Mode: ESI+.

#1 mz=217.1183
83.0494		8 = C5H7O+
100.0758		13 = C5H10NO+
101.0597		7 = C5H9O2+
110.0600		14 = C6H8NO+
111.0441		33 = C6H7O2+
128.0707		26 = C6H10NO2+
129.0547		10 = C6H9O3+
136.0761		6 = C8H10NO+
138.0913		5 = C8H12NO+
155.0703		35 = C8H11O3+
158.0816		4 = C7H12NO3+
164.0707		9 = C9H10NO2+
172.0968		16 = C8H14NO3+
173.0809		33 = C8H13O4+
182.0813		100 = C9H12NO3+
199.1144		5
200.0918		63 = C9H14NO4+
-> Ion formula C9H17N2O4+; adduct and structure open. It comes off at 1.1 min.

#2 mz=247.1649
84.0810		14 = C5H10N+
85.0650		28 = C5H9O+
100.0756		15 = C5H10NO+
100.1121		4 = C6H14N+
101.1156		4
102.0914		17 = C5H12NO+
111.0440		13 = C6H7O2+
120.1017		9 = C5H14NO2+
128.0706		41 = C6H10NO2+
184.1333		7 = C10H18NO2+
194.1180		5 = C11H16NO2+
212.1282		100 = C11H18NO3+
229.1550		17 = C11H21N2O3+
230.1388		31 = C11H20NO4+
247.1656		23 = C11H23N2O4+ (precursor)
-> Ion formula C11H23N2O4+; adduct and structure open. It comes off at 1.1 min.

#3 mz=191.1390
100.0758		20 = C5H10NO+
111.0442		16
128.0707		100 = C6H10NO2+
146.0814		19 = C6H12NO3+
-> Ion formula C8H19N2O3+; adduct and structure open. It comes off at 1.1 min.

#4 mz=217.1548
83.0495		7 = C5H7O+
90.0914		5 = C4H12NO+
100.0758		10 = C5H10NO+
101.0597		5 = C5H9O2+
111.0442		32 = C6H7O2+
128.0708		14 = C6H10NO2+
129.0548		8 = C6H9O3+
155.0705		33
172.1334		18 = C9H18NO2+
173.0810		33
182.1177		14 = C10H16NO2+
200.1282		100 = C10H18NO3+
217.1536		21 = C10H21N2O3+ (precursor)
-> Ion formula C10H21N2O3+; adduct and structure open. It comes off at 1.4 min.

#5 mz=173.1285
100.0758		5 = C5H10NO+
114.0914		16 = C6H12NO+
128.0706		7 = C6H10NO2+
128.1070		70 = C7H14NO+
156.1021		100 = C8H14NO2+
-> C8H17N2O2+; most likely C8H16N2O2 as [M+H]+. No structure assigned. It comes off at 1.5 min.

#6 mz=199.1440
83.0857		17 = C6H11+
100.0393		64 = C4H6NO2+
100.0757		5 = C5H10NO+
106.9916		3
125.0030		4
154.0860		3 = C8H12NO2+
182.1176		11 = C10H16NO2+
199.1438		100 = C10H19N2O2+ (precursor)
-> Ion formula C10H19N2O2+; adduct and structure open. It comes off at 1.6 min.

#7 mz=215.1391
100.0757		27 = C5H10NO+
111.0441		22 = C6H7O2+
128.0706		100 = C6H10NO2+
170.1175		8 = C9H16NO2+
198.1125		38 = C10H16NO3+
215.1387		7 = C10H19N2O3+ (precursor)
-> C10H19N2O3+; most likely C10H18N2O3 as [M+H]+. No structure assigned. It comes off at 1.6 min.

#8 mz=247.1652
98.0965		22 = C6H12N+
104.1071		7 = C5H14NO+
114.0915		4 = C6H12NO+
116.0707		8 = C5H10NO2+
126.0914		65 = C7H12NO+
134.0812		100 = C5H12NO3+
144.0656		4 = C6H10NO3+
184.1332		17 = C10H18NO2+
202.1434		10 = C10H20NO3+
212.1276		6 = C11H18NO3+
230.1387		6 = C11H20NO4+
247.1677		8 = C11H23N2O4+ (precursor)
-> Tentative composition C11H23N2O4+. It comes off at 1.8 min.

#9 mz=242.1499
98.0601		5 = C5H8NO+
100.0758		13 = C5H10NO+
111.0442		11 = C6H7O2+
128.0707		100 = C6H10NO2+
145.0973		55 = C6H13N2O2+
-> Tentative composition C11H20N3O3+. Another ion of the same compound would help confirm this. It comes off at 1.9 min.

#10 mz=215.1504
84.0558		23 = C3H6N3+
98.0965		31 = C6H12N+
102.0663		57 = C3H8N3O+
126.0914		100 = C7H12NO+
185.1398		13 = C8H17N4O+
197.1402		9 = C9H17N4O+
215.1511		17 = C9H19N4O2+ (precursor)
-> C9H19N4O2+; most likely C9H18N4O2 as [M+H]+. No structure assigned. It comes off at 1.9 min.

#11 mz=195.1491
83.0857		12 = C6H11+
89.0235		4
89.0598		27
96.0445		35 = C5H6NO+
100.1122		40 = C6H14N+
131.0702		9
133.0857		6
167.0815		8
178.1228		78 = C11H16NO+
195.1492		100 = C11H19N2O+ (precursor)
-> Ion formula C11H19N2O+; adduct and structure open. It comes off at 2.2 min.

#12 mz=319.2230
100.1121		88 = C6H14N+
112.1119		5 = C7H14N+
117.1384		4 = C6H17N2+
174.1494		5 = C9H20NO2+
209.1650		28 = C12H21N2O+
227.1755		16 = C12H23N2O2+
283.2024		10 = C15H27N2O3+
301.2124		38 = C15H29N2O4+
319.2231		100 = C15H31N2O5+ (precursor)
-> C15H31N2O5+; most likely C15H30N2O5 as [M+H]+. No structure assigned. Class: Fatty Acyls. It comes off at 2.2 min.
Possible structures for C15H30N2O5 [M+H]+ (probability): 13% NCCCCCCNC(=O)CCCCC(=O)OCC(O)CO (in silico); 87% not listed

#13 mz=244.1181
86.0601		7 = C4H8NO+
95.0492		38 = C6H7O+
98.0601		11 = C5H8NO+
100.0758		30 = C5H10NO+
112.0759		9 = C6H10NO+
113.0598		15 = C6H9O2+
114.0551		30 = C5H8NO2+
115.0392		4 = C5H7O3+
126.0549		18 = C6H8NO2+
128.0707		14 = C6H10NO2+
130.0863		20 = C6H12NO2+
167.1065		5 = C10H15O2+
180.1020		57 = C10H14NO2+
198.1123		8 = C10H16NO3+
208.0970		100 = C11H14NO3+
226.0709		4
226.1075		87 = C11H16NO4+
244.1162		17 = C11H18NO5+ (precursor)
-> Ion formula C11H18NO5+; adduct and structure open. It comes off at 2.5 min.

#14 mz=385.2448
96.0808		100 = C6H10N+
97.0649		52 = C6H9O+
100.0756		8 = C5H10NO+
111.0440		7 = C6H7O2+
114.0913		6 = C6H12NO+
128.0706		38 = C6H10NO2+
129.0699		6 = C10H9+
135.0448		5 = C8H7O2+
145.0968		30 = C6H13N2O2+
159.0807		6 = C11H11O+
171.0805		5 = C12H11O+
213.0907		4
223.1446		9 = C12H19N2O2+
224.1285		40 = C12H18NO3+
231.1026		5
240.1707		89 = C12H22N3O2+
241.1552		22 = C12H21N2O3+
262.1076		5
278.1008		5
303.0860		5
304.0852		5
309.1425		5
321.1037		7
322.0923		7
322.1282		8
339.1130		5
340.1397		7
349.0963		9
349.1358		10
350.0891		11
350.1286		8
367.1143		11
367.1537		7
368.0975		9
368.1385		13
368.2166		5
-> C18H33N4O5+; most likely C18H32N4O5 as [M+H]+. No structure assigned. It comes off at 2.6 min.

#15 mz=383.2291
100.0753		8 = C5H10NO+
100.1121		13 = C6H14N+
110.0601		8 = C6H8NO+
114.0551		100 = C5H8NO2+
126.0915		18 = C7H12NO+
128.0706		10 = C6H10NO2+
143.0859		7 = C11H11+
209.1644		6 = C12H21N2O+
215.1072		8
221.1288		7 = C12H17N2O2+
227.1745		15
231.1020		8
239.1392		63 = C12H19N2O3+
253.1552		11 = C13H21N2O3+
255.1700		9 = C13H23N2O3+
256.1653		20 = C12H22N3O3+
257.0816		6
258.1131		8 = C15H16NO3+
273.1130		10
302.1033		9
305.1157		6
319.0843		7
319.1224		13
320.1151		8
337.1012		6
347.0811		7
347.1196		17
348.1091		18
348.1919		11 = C18H26N3O4+
351.1182		7
365.0907		9
365.1360		38
365.1732		7
366.1209		23
366.2028		87 = C18H28N3O5+
383.2324		28 = C18H31N4O5+ (precursor)
-> Ion formula C18H31N4O5+; adduct and structure open. It comes off at 2.7 min.

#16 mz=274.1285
83.0493		7 = C5H7O+
100.0757		11 = C5H10NO+
101.0597		4 = C5H9O2+
111.0441		100 = C6H7O2+
128.0707		66 = C6H10NO2+
129.0547		8 = C6H9O3+
146.0812		13 = C6H12NO3+
210.1127		4 = C11H16NO3+
238.1075		37 = C12H16NO4+
256.1179		28 = C12H18NO5+
-> C12H20NO6+; most likely C12H19NO6 as [M+H]+. No structure assigned. It comes off at 2.8 min.

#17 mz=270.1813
96.0809		9 = C6H10N+
100.0758		12 = C5H10NO+
111.0442		12 = C6H7O2+
114.0915		100 = C6H12NO+
128.0707		47 = C6H10NO2+
206.1176		7 = C12H16NO2+
224.1284		14 = C12H18NO3+
238.1561		5 = C12H20N3O2+
241.1549		64 = C12H21N2O3+
-> Ion formula C13H24N3O3+; adduct and structure open. Another ion of the same compound would help confirm this. It comes off at 2.9 min.

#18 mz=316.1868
83.0857		53 = C6H11+
87.0443		12 = C4H7O2+
100.0758		6 = C5H10NO+
100.1122		14 = C6H14N+
111.0437		4 = C6H7O2+
114.0914		8 = C6H12NO+
128.0707		10 = C6H10NO2+
128.1071		100 = C7H14NO+
145.1337		17 = C7H17N2O+
227.1757		15 = C12H23N2O2+
237.1604		5 = C13H21N2O2+
244.2024		8 = C12H26N3O2+
253.1548		14 = C13H21N2O3+
255.1705		66 = C13H23N2O3+
271.1651		7 = C13H23N2O4+
281.1025		7
299.1124		4
299.1604		16 = C14H23N2O5+
316.1902		21 = C14H26N3O5+ (precursor)
-> Ion formula C14H26N3O5+; adduct and structure open. Class: Carboxylic acids and derivatives. It comes off at 2.9 min.

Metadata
Source given for the study: environmental samples
MS platform: Q Exactive
Study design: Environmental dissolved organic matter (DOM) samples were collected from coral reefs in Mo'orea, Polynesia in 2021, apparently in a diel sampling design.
Setting: coral reef
Material: reef water dissolved organic matter
Project: Moorea2021 Diel PearlJam Recharge
